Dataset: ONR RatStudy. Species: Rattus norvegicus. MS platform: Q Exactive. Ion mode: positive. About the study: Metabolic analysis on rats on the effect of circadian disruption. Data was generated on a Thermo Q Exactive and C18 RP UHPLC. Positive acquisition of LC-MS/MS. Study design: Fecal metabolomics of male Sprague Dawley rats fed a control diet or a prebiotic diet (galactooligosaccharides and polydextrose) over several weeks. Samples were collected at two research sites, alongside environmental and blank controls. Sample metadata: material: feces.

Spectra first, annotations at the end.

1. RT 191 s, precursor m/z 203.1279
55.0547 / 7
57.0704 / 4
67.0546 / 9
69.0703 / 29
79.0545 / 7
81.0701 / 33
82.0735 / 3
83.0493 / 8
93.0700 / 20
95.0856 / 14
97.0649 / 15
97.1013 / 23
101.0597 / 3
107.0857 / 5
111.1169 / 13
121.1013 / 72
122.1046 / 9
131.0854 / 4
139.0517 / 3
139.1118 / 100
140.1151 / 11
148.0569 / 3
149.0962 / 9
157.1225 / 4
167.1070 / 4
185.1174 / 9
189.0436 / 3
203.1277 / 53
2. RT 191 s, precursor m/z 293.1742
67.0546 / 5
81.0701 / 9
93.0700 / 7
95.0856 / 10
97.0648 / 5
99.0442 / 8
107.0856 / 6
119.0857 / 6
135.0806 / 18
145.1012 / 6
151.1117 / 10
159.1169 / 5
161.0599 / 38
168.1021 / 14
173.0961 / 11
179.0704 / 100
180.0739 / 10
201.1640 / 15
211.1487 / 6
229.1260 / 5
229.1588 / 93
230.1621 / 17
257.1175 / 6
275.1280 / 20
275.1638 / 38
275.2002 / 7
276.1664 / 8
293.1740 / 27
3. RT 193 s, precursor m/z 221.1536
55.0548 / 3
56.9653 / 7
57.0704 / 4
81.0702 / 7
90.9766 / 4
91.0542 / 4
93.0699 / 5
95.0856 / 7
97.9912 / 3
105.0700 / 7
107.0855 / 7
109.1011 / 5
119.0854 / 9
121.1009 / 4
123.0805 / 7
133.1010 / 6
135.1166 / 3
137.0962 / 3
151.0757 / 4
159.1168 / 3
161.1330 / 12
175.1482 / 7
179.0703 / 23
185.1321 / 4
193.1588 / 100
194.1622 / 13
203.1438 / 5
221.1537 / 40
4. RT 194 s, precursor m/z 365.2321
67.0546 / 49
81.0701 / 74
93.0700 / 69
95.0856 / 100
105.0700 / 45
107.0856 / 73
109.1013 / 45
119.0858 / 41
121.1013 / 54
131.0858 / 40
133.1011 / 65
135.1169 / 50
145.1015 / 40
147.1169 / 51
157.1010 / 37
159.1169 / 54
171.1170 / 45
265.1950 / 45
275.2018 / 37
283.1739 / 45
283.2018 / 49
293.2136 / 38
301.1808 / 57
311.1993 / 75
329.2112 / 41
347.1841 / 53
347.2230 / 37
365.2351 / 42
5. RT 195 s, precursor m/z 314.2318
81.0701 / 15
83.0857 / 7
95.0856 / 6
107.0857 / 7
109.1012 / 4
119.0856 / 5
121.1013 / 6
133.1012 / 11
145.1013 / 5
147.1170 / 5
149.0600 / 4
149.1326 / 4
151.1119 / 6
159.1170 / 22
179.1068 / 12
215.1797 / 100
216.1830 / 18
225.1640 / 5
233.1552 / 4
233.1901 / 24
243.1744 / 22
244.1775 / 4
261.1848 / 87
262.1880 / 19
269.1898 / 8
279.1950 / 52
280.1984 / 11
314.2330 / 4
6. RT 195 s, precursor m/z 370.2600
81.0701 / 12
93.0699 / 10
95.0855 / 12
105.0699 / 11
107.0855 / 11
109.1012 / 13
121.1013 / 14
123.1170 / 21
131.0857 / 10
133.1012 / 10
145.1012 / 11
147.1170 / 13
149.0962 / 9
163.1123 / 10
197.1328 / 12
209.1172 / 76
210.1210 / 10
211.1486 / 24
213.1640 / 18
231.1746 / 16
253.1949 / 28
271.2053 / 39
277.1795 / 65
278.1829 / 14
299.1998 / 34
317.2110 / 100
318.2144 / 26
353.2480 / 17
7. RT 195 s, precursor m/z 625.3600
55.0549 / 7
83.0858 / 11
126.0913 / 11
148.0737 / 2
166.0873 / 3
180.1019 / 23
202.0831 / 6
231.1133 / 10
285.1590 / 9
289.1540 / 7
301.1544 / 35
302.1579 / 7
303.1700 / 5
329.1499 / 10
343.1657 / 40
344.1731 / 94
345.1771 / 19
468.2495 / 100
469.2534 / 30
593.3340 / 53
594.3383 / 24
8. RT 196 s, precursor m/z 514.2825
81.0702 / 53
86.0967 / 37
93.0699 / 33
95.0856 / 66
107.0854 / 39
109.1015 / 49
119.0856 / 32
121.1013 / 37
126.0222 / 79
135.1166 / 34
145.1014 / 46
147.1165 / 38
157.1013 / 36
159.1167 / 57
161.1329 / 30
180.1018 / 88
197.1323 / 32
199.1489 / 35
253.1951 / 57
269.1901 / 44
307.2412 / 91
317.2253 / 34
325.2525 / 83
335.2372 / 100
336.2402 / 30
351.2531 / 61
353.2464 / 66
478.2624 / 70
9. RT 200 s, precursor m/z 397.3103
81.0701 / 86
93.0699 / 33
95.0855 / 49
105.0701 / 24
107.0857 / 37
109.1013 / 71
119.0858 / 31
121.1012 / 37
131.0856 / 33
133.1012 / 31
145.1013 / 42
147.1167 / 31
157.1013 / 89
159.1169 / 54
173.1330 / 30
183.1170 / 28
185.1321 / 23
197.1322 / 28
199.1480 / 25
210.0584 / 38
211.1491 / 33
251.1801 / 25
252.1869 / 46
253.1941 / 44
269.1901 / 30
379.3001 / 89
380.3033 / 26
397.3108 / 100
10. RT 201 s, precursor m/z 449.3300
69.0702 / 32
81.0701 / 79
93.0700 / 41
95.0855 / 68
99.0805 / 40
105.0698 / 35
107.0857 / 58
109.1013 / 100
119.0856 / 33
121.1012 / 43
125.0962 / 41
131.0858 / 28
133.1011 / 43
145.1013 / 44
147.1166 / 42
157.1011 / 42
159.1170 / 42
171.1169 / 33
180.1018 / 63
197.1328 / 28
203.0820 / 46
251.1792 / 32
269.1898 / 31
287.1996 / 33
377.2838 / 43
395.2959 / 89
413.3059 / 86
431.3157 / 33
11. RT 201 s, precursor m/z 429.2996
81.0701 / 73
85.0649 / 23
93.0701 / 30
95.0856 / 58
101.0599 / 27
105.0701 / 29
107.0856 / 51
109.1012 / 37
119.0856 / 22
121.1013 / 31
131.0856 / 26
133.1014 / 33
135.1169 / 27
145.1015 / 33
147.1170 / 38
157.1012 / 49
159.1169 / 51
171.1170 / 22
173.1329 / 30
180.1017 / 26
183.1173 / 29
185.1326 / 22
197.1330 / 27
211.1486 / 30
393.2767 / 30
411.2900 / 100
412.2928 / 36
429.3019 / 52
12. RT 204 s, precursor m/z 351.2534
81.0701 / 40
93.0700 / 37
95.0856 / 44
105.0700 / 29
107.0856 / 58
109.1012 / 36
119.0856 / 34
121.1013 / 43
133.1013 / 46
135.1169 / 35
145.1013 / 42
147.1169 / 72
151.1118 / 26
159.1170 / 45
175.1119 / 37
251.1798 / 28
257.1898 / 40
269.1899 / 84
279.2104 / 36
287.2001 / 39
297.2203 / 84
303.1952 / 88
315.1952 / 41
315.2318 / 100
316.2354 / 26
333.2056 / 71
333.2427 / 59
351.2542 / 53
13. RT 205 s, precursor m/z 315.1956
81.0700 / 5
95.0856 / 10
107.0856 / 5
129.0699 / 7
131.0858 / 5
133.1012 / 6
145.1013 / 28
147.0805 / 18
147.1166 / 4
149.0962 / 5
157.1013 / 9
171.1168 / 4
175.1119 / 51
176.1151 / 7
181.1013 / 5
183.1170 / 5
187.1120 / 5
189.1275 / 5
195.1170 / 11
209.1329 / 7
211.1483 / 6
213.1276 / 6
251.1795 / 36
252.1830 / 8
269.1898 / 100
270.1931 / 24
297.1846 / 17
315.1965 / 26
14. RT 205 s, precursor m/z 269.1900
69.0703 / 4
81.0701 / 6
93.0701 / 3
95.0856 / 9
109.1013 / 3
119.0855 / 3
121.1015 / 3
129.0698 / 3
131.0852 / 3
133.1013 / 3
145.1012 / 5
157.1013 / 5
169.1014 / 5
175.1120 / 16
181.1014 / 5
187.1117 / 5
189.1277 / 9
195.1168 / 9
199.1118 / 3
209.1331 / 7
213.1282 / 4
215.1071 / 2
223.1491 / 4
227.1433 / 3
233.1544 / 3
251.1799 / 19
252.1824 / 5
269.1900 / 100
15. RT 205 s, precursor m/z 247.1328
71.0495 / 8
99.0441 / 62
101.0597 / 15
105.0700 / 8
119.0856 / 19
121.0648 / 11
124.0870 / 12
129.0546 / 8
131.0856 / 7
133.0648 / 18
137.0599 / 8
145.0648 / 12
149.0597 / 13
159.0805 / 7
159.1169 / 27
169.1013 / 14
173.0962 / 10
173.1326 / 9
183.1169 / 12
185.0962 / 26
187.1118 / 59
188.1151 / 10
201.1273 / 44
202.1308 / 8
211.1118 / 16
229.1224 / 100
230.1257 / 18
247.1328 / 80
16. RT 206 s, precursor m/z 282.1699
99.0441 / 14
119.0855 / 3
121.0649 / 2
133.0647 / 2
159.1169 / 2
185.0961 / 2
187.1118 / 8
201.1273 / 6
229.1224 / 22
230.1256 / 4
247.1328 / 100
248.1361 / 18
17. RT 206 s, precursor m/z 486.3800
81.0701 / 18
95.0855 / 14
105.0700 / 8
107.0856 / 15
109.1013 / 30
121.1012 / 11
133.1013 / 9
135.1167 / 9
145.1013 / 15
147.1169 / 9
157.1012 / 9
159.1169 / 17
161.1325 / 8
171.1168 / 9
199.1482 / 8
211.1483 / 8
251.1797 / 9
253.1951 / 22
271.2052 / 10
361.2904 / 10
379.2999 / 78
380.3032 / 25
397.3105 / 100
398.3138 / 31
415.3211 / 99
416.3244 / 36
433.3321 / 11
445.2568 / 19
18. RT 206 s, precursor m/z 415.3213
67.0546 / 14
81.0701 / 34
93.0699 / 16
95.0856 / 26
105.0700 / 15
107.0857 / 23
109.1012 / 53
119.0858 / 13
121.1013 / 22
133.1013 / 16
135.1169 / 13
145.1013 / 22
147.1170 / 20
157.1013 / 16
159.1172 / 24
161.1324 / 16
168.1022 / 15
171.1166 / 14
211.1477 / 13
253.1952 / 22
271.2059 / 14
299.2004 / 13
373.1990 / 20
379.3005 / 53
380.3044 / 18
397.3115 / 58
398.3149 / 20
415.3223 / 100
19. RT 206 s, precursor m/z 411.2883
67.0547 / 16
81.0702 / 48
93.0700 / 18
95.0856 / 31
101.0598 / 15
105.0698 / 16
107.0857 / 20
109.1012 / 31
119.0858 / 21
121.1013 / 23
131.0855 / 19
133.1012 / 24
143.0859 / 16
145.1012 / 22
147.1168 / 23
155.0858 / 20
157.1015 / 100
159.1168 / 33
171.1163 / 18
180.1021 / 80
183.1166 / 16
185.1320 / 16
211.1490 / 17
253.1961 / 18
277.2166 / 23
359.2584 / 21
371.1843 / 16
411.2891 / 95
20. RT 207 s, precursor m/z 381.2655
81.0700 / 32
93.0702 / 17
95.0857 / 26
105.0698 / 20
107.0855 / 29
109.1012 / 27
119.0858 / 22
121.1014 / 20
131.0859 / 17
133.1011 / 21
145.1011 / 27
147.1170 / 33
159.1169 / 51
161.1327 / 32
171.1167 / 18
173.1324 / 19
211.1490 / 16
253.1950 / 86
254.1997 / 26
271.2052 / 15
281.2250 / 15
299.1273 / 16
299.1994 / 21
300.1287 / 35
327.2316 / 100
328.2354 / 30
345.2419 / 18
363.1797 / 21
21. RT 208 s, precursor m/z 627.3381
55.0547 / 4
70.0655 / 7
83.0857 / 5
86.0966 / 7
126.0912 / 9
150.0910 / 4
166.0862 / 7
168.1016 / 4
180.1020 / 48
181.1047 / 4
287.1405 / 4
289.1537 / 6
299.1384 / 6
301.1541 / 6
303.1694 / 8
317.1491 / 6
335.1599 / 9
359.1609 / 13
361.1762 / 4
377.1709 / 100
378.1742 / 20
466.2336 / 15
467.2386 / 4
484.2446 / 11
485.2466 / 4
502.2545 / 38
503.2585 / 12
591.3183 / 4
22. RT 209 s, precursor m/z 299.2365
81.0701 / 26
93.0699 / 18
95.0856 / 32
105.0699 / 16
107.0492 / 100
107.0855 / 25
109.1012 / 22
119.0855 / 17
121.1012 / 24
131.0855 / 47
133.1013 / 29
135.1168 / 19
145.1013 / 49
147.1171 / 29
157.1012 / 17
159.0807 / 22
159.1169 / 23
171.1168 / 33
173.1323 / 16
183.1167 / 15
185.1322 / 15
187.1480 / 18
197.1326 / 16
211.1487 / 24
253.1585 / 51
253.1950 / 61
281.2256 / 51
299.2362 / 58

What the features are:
1 (203.1279): Putatively Sebacic acid (C10H18O4, [M+H]+): O=C(O)CCCCCCCCC(=O)O. Class: Lipids and lipid-like molecules / Fatty Acyls.
Fragment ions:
203.1277 C10H19O4+ precursor
149.0962 C10H13O+ loss of 3 H2O
139.1118 C9H15O+ loss of CH2O2 + H2O
131.0854 C10H11+ loss of H8O4
121.1013 C9H13+ loss of CH6O4
111.1169 C8H15+ loss of C2H4O4
107.0857 C8H11+ loss of C2H8O4
97.1013 C7H13+ loss of C3H6O4
97.0649 C6H9O+ loss of C4H10O3
95.0856 C7H11+ loss of C3H8O4
93.0700 C7H9+ loss of C3H10O4
83.0493 C5H7O+ loss of C5H12O3
81.0701 C6H9+ loss of C4H10O4
79.0545 C6H7+ loss of C4H12O4
69.0703 C5H9+ loss of C5H10O4
67.0546 C5H7+ loss of C5H12O4
55.0547 C4H7+ loss of C6H12O4
2 (293.1742): Ion formula probably C17H25O4+.
Fragment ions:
293.1740 C17H25O4+ precursor
275.1638 C17H23O3+ loss of H2O
229.1588 C16H21O+ loss of CH2O2 + H2O
211.1487 C16H19+ loss of CH6O4
201.1640 C15H21+ loss of C2H4O4
179.0704 C10H11O3+ loss of C7H14O
173.0961 C12H13O+ loss of C5H12O3
161.0599 C10H9O2+ loss of C7H16O2
159.1169 C12H15+ loss of C5H10O4
151.1117 C10H15O+ loss of C7H10O3
145.1012 C11H13+ loss of C6H12O4
135.0806 C9H11O+ loss of C8H14O3
119.0857 C9H11+ loss of C8H14O4
107.0856 C8H11+ loss of C9H14O4
99.0442 C5H7O2+ loss of C12H18O2
97.0648 C6H9O+ loss of C11H16O3
95.0856 C7H11+ loss of C10H14O4
93.0700 C7H9+
81.0701 C6H9+
67.0546 C5H7+
3 (221.1536): Ion formula C14H21O2+; adduct and structure open.
Fragment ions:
221.1537 C14H21O2+ precursor
203.1438 C14H19O+ loss of H2O
193.1588 C13H21O+ loss of CO
185.1321 C14H17+ loss of 2 H2O
175.1482 C13H19+ loss of CH2O2
161.1330 C12H17+ loss of C2H4O2
151.0757 C9H11O2+ loss of C5H10
133.1010 C10H13+ loss of C4H8O2
123.0805 C8H11O+ loss of C6H10O
119.0854 C9H11+ loss of C5H10O2
109.1011 C8H13+ loss of C6H8O2
107.0855 C8H11+ loss of C6H10O2
105.0700 C8H9+ loss of C6H12O2
95.0856 C7H11+ loss of C7H10O2
93.0699 C7H9+ loss of C7H12O2
91.0542 C7H7+ loss of C7H14O2
81.0702 C6H9+ loss of C8H12O2
4 (365.2321): C21H33O5+; most likely C21H32O5 as [M+H]+. No structure assigned.
Possible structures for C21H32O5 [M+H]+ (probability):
Tetrahydrocortisone, CC12CCC(O)CC1CCC1C2C(=O)CC2(C)C1CCC2(O)C(=O)CO: 46%
Tetrahydroaldosterone, CC12CCC(O)CC1CCC1C2C2CC3(C(O)O2)C(C(=O)CO)CCC13: 4%
not listed: 50%
Fragment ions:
365.2351 C21H33O5+ precursor
347.2230 C21H31O4+ loss of H2O
329.2112 C21H29O3+ loss of 2 H2O
311.1993 C21H27O2+ loss of 3 H2O
301.1808 C19H25O3+ loss of C2H8O2
275.2018 C18H27O2+ loss of C3H6O3
265.1950 C20H25+ loss of CH8O5
171.1170 C13H15+ loss of C8H18O5
159.1169 C12H15+
157.1010 C12H13+
147.1169 C11H15+
145.1015 C11H13+
135.1169 C10H15+
133.1011 C10H13+
131.0858 C10H11+
121.1013 C9H13+
119.0858 C9H11+
109.1013 C8H13+
107.0856 C8H11+
105.0700 C8H9+
95.0856 C7H11+
93.0700 C7H9+
81.0701 C6H9+
67.0546 C5H7+
5 (314.2318): Ion formula C17H32NO4+; adduct and structure open.
Fragment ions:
314.2330 C17H32NO4+ precursor
279.1950 C17H27O3+ loss of H2O + NH3
261.1848 C17H25O2+ loss of 2 H2O + NH3
243.1744 C17H23O+ loss of H9NO3
233.1901 C16H25O+ loss of CH7NO3
233.1552 C15H21O2+ loss of C2H11NO2
225.1640 C17H21+ loss of H11NO4
215.1797 C16H23+ loss of CH9NO4
159.1170 C12H15+ loss of C5H17NO4
151.1119 C10H15O+ loss of C7H17NO3
149.1326 C11H17+ loss of C6H15NO4
149.0600 C9H9O2+ loss of C8H23NO2
147.1170 C11H15+ loss of C6H17NO4
145.1013 C11H13+ loss of C6H19NO4
133.1012 C10H13+ loss of C7H19NO4
121.1013 C9H13+ loss of C8H19NO4
119.0856 C9H11+ loss of C8H21NO4
109.1012 C8H13+
107.0857 C8H11+
95.0856 C7H11+
83.0857 C6H11+
81.0701 C6H9+
6 (370.2600): C20H36NO5+; most likely C20H32O5 as [M+NH4]+. No structure assigned.
Fragment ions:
317.2110 C20H29O3+ loss of 2 H2O + NH3
299.1998 C20H27O2+ loss of H9NO3
277.1795 C17H25O3+ loss of C3H11NO2
271.2053 C19H27O+ loss of CH9NO4
253.1949 C19H25+ loss of CH11NO5
209.1172 C12H17O3+ loss of C8H19NO2
197.1328 C15H17+ loss of C5H19NO5
163.1123 C11H15O+
149.0962 C10H13O+
147.1170 C11H15+
145.1012 C11H13+
133.1012 C10H13+
131.0857 C10H11+
123.1170 C9H15+
121.1013 C9H13+
109.1012 C8H13+
107.0855 C8H11+
105.0699 C8H9+
95.0855 C7H11+
93.0699 C7H9+
81.0701 C6H9+
7 (625.3600): C34H49N4O7+; most likely C34H48N4O7 as [M+H]+. No structure assigned. Class: Tetrapyrroles and derivatives.
Fragment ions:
593.3340 C33H45N4O6+ loss of CH4O
468.2495 C26H34N3O5+ loss of C8H15NO2
344.1731 C19H24N2O4+•
343.1657 C19H23N2O4+
329.1499 C18H21N2O4+
303.1700 C17H23N2O3+
301.1544 C17H21N2O3+
289.1540 C16H21N2O3+
285.1590 C17H21N2O2+
231.1133 C13H15N2O2+
202.0831 C7H12N3O4+
180.1019 C10H14NO2+
126.0913 C7H12NO+
83.0858 C6H11+
55.0549 C4H7+
8 (514.2825): C26H44NO7S+; most likely C26H43NO7S as [M+H]+. No structure assigned. Class: Steroids and steroid derivatives.
Possible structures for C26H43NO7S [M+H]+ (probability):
CC(=CCC(=O)NCCS(=O)(=O)O)C1CCC2C3C(O)C(O)C4CC(O)CCC4(C)C3CCC12C (in silico): 20%
CC(C=CC(=O)NCCS(=O)(=O)O)C1CCC2C3C(O)CC4CC(O)CCC4(C)C3CC(O)C12C (in silico): 3%
not listed: 77%
Fragment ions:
478.2624 C26H40NO5S+ loss of 2 H2O
353.2464 C24H33O2+ loss of C2H11NO5S
351.2531 C21H35O4+ loss of C5H9NO3S
335.2372 C24H31O+ loss of C2H13NO6S
325.2525 C23H33O+ loss of C3H11NO6S
317.2253 C24H29+ loss of C2H15NO7S
307.2412 C23H31+
269.1901 C19H25O+
253.1951 C19H25+
199.1489 C15H19+
197.1323 C15H17+
180.1018 C10H14NO2+
161.1329 C12H17+
159.1167 C12H15+
157.1013 C12H13+
147.1165 C11H15+
145.1014 C11H13+
135.1166 C10H15+
126.0222 C2H8NO3S+
121.1013 C9H13+
119.0856 C9H11+
109.1015 C8H13+
107.0854 C8H11+
95.0856 C7H11+
93.0699 C7H9+
86.0967 C5H12N+
81.0702 C6H9+
9 (397.3103): Ion formula C27H41O2+; adduct and structure open. Class: Steroids and steroid derivatives.
Fragment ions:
397.3108 C27H41O2+ precursor
379.3001 C27H39O+ loss of H2O
269.1901 C19H25O+ loss of C8H16O
253.1941 C19H25+ loss of C8H16O2
252.1869 C19H24+•
251.1801 C19H23+ loss of C8H18O2
211.1491 C16H19+ loss of C11H22O2
199.1480 C15H19+ loss of C12H22O2
197.1322 C15H17+
185.1321 C14H17+
183.1170 C14H15+
173.1330 C13H17+
159.1169 C12H15+
157.1013 C12H13+
147.1167 C11H15+
145.1013 C11H13+
133.1012 C10H13+
131.0856 C10H11+
121.1012 C9H13+
119.0858 C9H11+
109.1013 C8H13+
107.0857 C8H11+
105.0701 C8H9+
95.0855 C7H11+
93.0699 C7H9+
81.0701 C6H9+
10 (449.3300): Ion formula C27H45O5+; adduct and structure open. Class: Steroids and steroid derivatives.
Fragment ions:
431.3157 C27H43O4+ loss of H2O
413.3059 C27H41O3+ loss of 2 H2O
395.2959 C27H39O2+ loss of 3 H2O
377.2838 C27H37O+ loss of H8O4
287.1996 C19H27O2+ loss of C8H18O3
197.1328 C15H17+
171.1169 C13H15+
159.1170 C12H15+
157.1011 C12H13+
147.1166 C11H15+
145.1013 C11H13+
133.1011 C10H13+
131.0858 C10H11+
125.0962 C8H13O+
121.1012 C9H13+
119.0856 C9H11+
109.1013 C8H13+
107.0857 C8H11+
105.0698 C8H9+
99.0805 C6H11O+
95.0855 C7H11+
93.0700 C7H9+
81.0701 C6H9+
69.0702 C5H9+
11 (429.2996): Ion formula C27H41O4+; adduct and structure open. Class: Steroids and steroid derivatives.
Fragment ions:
429.3019 C27H41O4+ precursor
411.2900 C27H39O3+ loss of H2O
393.2767 C27H37O2+ loss of 2 H2O
211.1486 C16H19+
197.1330 C15H17+
185.1326 C14H17+
183.1173 C14H15+
173.1329 C13H17+
171.1170 C13H15+
159.1169 C12H15+
157.1012 C12H13+
147.1170 C11H15+
145.1015 C11H13+
135.1169 C10H15+
133.1014 C10H13+
131.0856 C10H11+
121.1013 C9H13+
119.0856 C9H11+
109.1012 C8H13+
107.0856 C8H11+
105.0701 C8H9+
101.0599 C5H9O2+
95.0856 C7H11+
93.0701 C7H9+
85.0649 C5H9O+
81.0701 C6H9+
12 (351.2534): Ion formula probably C21H35O4+.
Possible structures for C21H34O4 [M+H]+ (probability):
3alpha,20alpha,21-Trihydroxy-5beta-pregnane-11-one, CC12CC(=O)C3C(CCC4CC(O)CCC43C)C1CCC2C(O)CO: 13%
Pregnanetriolone, CC(O)C1(O)CCC2C3CCC4CC(O)CCC4(C)C3C(=O)CC21C: 6%
not listed: 81%
Fragment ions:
351.2542 C21H35O4+ precursor
333.2427 C21H33O3+ loss of H2O
315.2318 C21H31O2+ loss of 2 H2O
303.1952 C19H27O3+ loss of C2H8O
297.2203 C21H29O+ loss of 3 H2O
287.2001 C19H27O2+ loss of C2H8O2
279.2104 C21H27+ loss of H8O4
269.1899 C19H25O+ loss of C2H10O3
257.1898 C18H25O+ loss of C3H10O3
251.1798 C19H23+ loss of C2H12O4
175.1119 C12H15O+ loss of C9H20O3
159.1170 C12H15+ loss of C9H20O4
151.1118 C10H15O+
147.1169 C11H15+
145.1013 C11H13+
135.1169 C10H15+
133.1013 C10H13+
121.1013 C9H13+
119.0856 C9H11+
109.1012 C8H13+
107.0856 C8H11+
105.0700 C8H9+
95.0856 C7H11+
93.0700 C7H9+
81.0701 C6H9+
13 (315.1956): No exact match. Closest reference: 7-hydroxy-1,4a-dimethyl-9-oxo-7-propan-2-yl-2,3,4,4b,5,6,10,10a-octahydrophenanthrene-1-carboxylic acid, CC(C)C1(O)C=C2C(=O)CC3C(C)(C(=O)O)CCCC3(C)C2CC1 ([M+H-H2O]+ 317.2111), shifted by -2.0157 (-H2). 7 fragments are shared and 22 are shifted. That gives C20H27O3+. Treat the relationship as a lead only. Co-elutes with 12, which gives this ion as a fragment: possibly formed in the source.
Fragment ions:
315.1965 C20H27O3+ precursor
297.1846 C20H25O2+ loss of H2O
269.1898 C19H25O+ loss of CH2O2
251.1795 C19H23+ loss of CH2O2 + H2O
213.1276 C15H17O+ loss of C5H10O2
211.1483 C16H19+ loss of C4H8O3
209.1329 C16H17+ loss of C4H10O3
195.1170 C15H15+ loss of C5H12O3
189.1275 C13H17O+ loss of C7H10O2
187.1120 C13H15O+ loss of C7H12O2
175.1119 C12H15O+ loss of C8H12O2
171.1168 C13H15+ loss of C7H12O3
157.1013 C12H13+ loss of C8H14O3
149.0962 C10H13O+ loss of C10H14O2
147.1166 C11H15+ loss of C9H12O3
147.0805 C10H11O+ loss of C10H16O2
145.1013 C11H13+ loss of C9H14O3
133.1012 C10H13+ loss of C10H14O3
131.0858 C10H11+ loss of C10H16O3
107.0856 C8H11+
95.0856 C7H11+
81.0700 C6H9+
14 (269.1900): Ion formula C19H25O+; adduct and structure open.
Fragment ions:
269.1900 C19H25O+ precursor
251.1799 C19H23+ loss of H2O
227.1433 C16H19O+ loss of C3H6
223.1491 C17H19+ loss of C2H6O
213.1282 C15H17O+ loss of C4H8
209.1331 C16H17+ loss of C3H8O
199.1118 C14H15O+ loss of C5H10
195.1168 C15H15+ loss of C4H10O
189.1277 C13H17O+ loss of C6H8
187.1117 C13H15O+ loss of C6H10
181.1014 C14H13+ loss of C5H12O
175.1120 C12H15O+ loss of C7H10
169.1014 C13H13+ loss of C6H12O
157.1013 C12H13+ loss of C7H12O
145.1012 C11H13+ loss of C8H12O
133.1013 C10H13+ loss of C9H12O
131.0852 C10H11+ loss of C9H14O
129.0698 C10H9+ loss of C9H16O
121.1015 C9H13+ loss of C10H12O
119.0855 C9H11+ loss of C10H14O
109.1013 C8H13+ loss of C11H12O
95.0856 C7H11+ loss of C12H14O
93.0701 C7H9+ loss of C12H16O
81.0701 C6H9+ loss of C13H16O
69.0703 C5H9+
15 (247.1328): Ion formula C15H19O3+; adduct and structure open.
Fragment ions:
247.1328 C15H19O3+ precursor
229.1224 C15H17O2+ loss of H2O
211.1118 C15H15O+ loss of 2 H2O
201.1273 C14H17O+ loss of CH2O2
187.1118 C13H15O+ loss of C2H4O2
185.0962 C13H13O+ loss of C2H6O2
183.1169 C14H15+ loss of CH2O2 + H2O
173.1326 C13H17+ loss of C2H2O3
173.0962 C12H13O+ loss of C3H6O2
169.1013 C13H13+ loss of C2H6O3
159.1169 C12H15+ loss of C3H4O3
159.0805 C11H11O+ loss of C4H8O2
149.0597 C9H9O2+ loss of C6H10O
145.0648 C10H9O+ loss of C5H10O2
137.0599 C8H9O2+ loss of C7H10O
133.0648 C9H9O+ loss of C6H10O2
131.0856 C10H11+ loss of C5H8O3
129.0546 C6H9O3+ loss of C9H10
121.0648 C8H9O+ loss of C7H10O2
119.0856 C9H11+ loss of C6H8O3
105.0700 C8H9+ loss of C7H10O3
101.0597 C5H9O2+ loss of C10H10O
99.0441 C5H7O2+ loss of C10H12O
71.0495 C4H7O+ loss of C11H12O2
16 (282.1699): C15H24NO4+; most likely C15H20O4 as [M+NH4]+. No structure assigned.
Fragment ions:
247.1328 C15H19O3+ loss of H2O + NH3
229.1224 C15H17O2+ loss of 2 H2O + NH3
201.1273 C14H17O+ loss of CH7NO3
187.1118 C13H15O+ loss of C2H9NO3
99.0441 C5H7O2+ loss of C10H17NO2
17 (486.3800): C27H52NO6+; most likely C27H48O6 as [M+NH4]+. No structure assigned. Class: Steroids and steroid derivatives.
Fragment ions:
433.3321 C27H45O4+ loss of 2 H2O + NH3
415.3211 C27H43O3+ loss of H9NO3
397.3105 C27H41O2+ loss of H11NO4
253.1951 C19H25+
251.1797 C19H23+
211.1483 C16H19+
199.1482 C15H19+
171.1168 C13H15+
161.1325 C12H17+
159.1169 C12H15+
157.1012 C12H13+
147.1169 C11H15+
145.1013 C11H13+
135.1167 C10H15+
133.1013 C10H13+
121.1012 C9H13+
109.1013 C8H13+
107.0856 C8H11+
105.0700 C8H9+
95.0855 C7H11+
81.0701 C6H9+
18 (415.3213): Level 3: related to the [M+H-2H2O]+ ion of 5beta-Bufol, CC(CCCC(C)(O)CO)C1CCC2C3C(O)CC4CC(O)CCC4(C)C3CC(O)C12C, with -H2 (-2.0157 Da). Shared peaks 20, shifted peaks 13. Ion formula C27H43O3+. The scaffold is a hypothesis. May be an in-source fragment of 17.
Fragment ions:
415.3223 C27H43O3+ precursor
397.3115 C27H41O2+ loss of H2O
379.3005 C27H39O+ loss of 2 H2O
271.2059 C19H27O+ loss of C8H16O2
253.1952 C19H25+ loss of C8H18O3
211.1477 C16H19+
171.1166 C13H15+
161.1324 C12H17+
159.1172 C12H15+
157.1013 C12H13+
147.1170 C11H15+
145.1013 C11H13+
135.1169 C10H15+
133.1013 C10H13+
121.1013 C9H13+
119.0858 C9H11+
109.1012 C8H13+
107.0857 C8H11+
105.0700 C8H9+
95.0856 C7H11+
93.0699 C7H9+
19 (411.2883): Ion formula C27H39O3+; adduct and structure open.
Fragment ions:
411.2891 C27H39O3+ precursor
359.2584 C23H35O3+ loss of C4H4
277.2166 C18H29O2+ loss of C9H10O
253.1961 C19H25+ loss of C8H14O3
211.1490 C16H19+
185.1320 C14H17+
183.1166 C14H15+
171.1163 C13H15+
159.1168 C12H15+
157.1015 C12H13+
155.0858 C12H11+
147.1168 C11H15+
145.1012 C11H13+
143.0859 C11H11+
133.1012 C10H13+
131.0855 C10H11+
121.1013 C9H13+
119.0858 C9H11+
109.1012 C8H13+
107.0857 C8H11+
105.0698 C8H9+
101.0598 C5H9O2+
95.0856 C7H11+
93.0700 C7H9+
81.0702 C6H9+
67.0547 C5H7+
20 (381.2655): C22H37O5+; most likely C22H36O5 as [M+H]+. No structure assigned. Class: Steroids and steroid derivatives.
Possible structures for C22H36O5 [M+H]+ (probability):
Dinorhyocholic acid, CC(C(=O)O)C1CCC2C3C(O)C(O)C4CC(O)CCC4(C)C3CCC12C: 29%
Dinoravicholic acid, CC(C(=O)O)C1C(O)CC2C3C(O)CC4CC(O)CCC4(C)C3CCC21C: 7%
not listed: 64%
Fragment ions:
345.2419 C22H33O3+ loss of 2 H2O
327.2316 C22H31O2+ loss of 3 H2O
299.1994 C20H27O2+ loss of C2H10O3
281.2250 C21H29+ loss of CH8O5
271.2052 C19H27O+ loss of C3H10O4
253.1950 C19H25+ loss of C3H12O5
173.1324 C13H17+
171.1167 C13H15+
161.1327 C12H17+
159.1169 C12H15+
147.1170 C11H15+
145.1011 C11H13+
133.1011 C10H13+
131.0859 C10H11+
121.1014 C9H13+
119.0858 C9H11+
109.1012 C8H13+
107.0855 C8H11+
105.0698 C8H9+
95.0857 C7H11+
93.0702 C7H9+
81.0700 C6H9+
21 (627.3381): C33H47N4O8+; most likely C33H46N4O8 as [M+H]+. No structure assigned. Class: Tetrapyrroles and derivatives.
Fragment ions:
591.3183 C33H43N4O6+ loss of 2 H2O
502.2545 C26H36N3O7+ loss of C7H11NO
484.2446 C26H34N3O6+ loss of C7H13NO2
466.2336 C26H32N3O5+ loss of C7H15NO3
377.1709 C19H25N2O6+
359.1609 C19H23N2O5+
335.1599 C17H23N2O5+
317.1491 C17H21N2O4+
303.1694 C17H23N2O3+
301.1541 C17H21N2O3+
299.1384 C17H19N2O3+
289.1537 C16H21N2O3+
180.1020 C10H14NO2+
168.1016 C9H14NO2+
166.0862 C9H12NO2+
150.0910 C9H12NO+
126.0912 C7H12NO+
86.0966 C5H12N+
83.0857 C6H11+
70.0655 C4H8N+
22 (299.2365): Ion formula C21H31O+; adduct and structure open.
Fragment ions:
299.2362 C21H31O+ precursor
281.2256 C21H29+ loss of H2O
253.1950 C19H25+ loss of C2H6O
211.1487 C16H19+ loss of C5H12O
197.1326 C15H17+ loss of C6H14O
187.1480 C14H19+ loss of C7H12O
185.1322 C14H17+ loss of C7H14O
183.1167 C14H15+ loss of C7H16O
173.1323 C13H17+ loss of C8H14O
171.1168 C13H15+ loss of C8H16O
159.1169 C12H15+ loss of C9H16O
159.0807 C11H11O+ loss of C10H20
157.1012 C12H13+ loss of C9H18O
147.1171 C11H15+ loss of C10H16O
145.1013 C11H13+ loss of C10H18O
135.1168 C10H15+ loss of C11H16O
133.1013 C10H13+ loss of C11H18O
131.0855 C10H11+ loss of C11H20O
121.1012 C9H13+ loss of C12H18O
119.0855 C9H11+ loss of C12H20O
109.1012 C8H13+ loss of C13H18O
107.0855 C8H11+ loss of C13H20O
107.0492 C7H7O+ loss of C14H24
105.0699 C8H9+ loss of C13H22O
95.0856 C7H11+
93.0699 C7H9+
81.0701 C6H9+
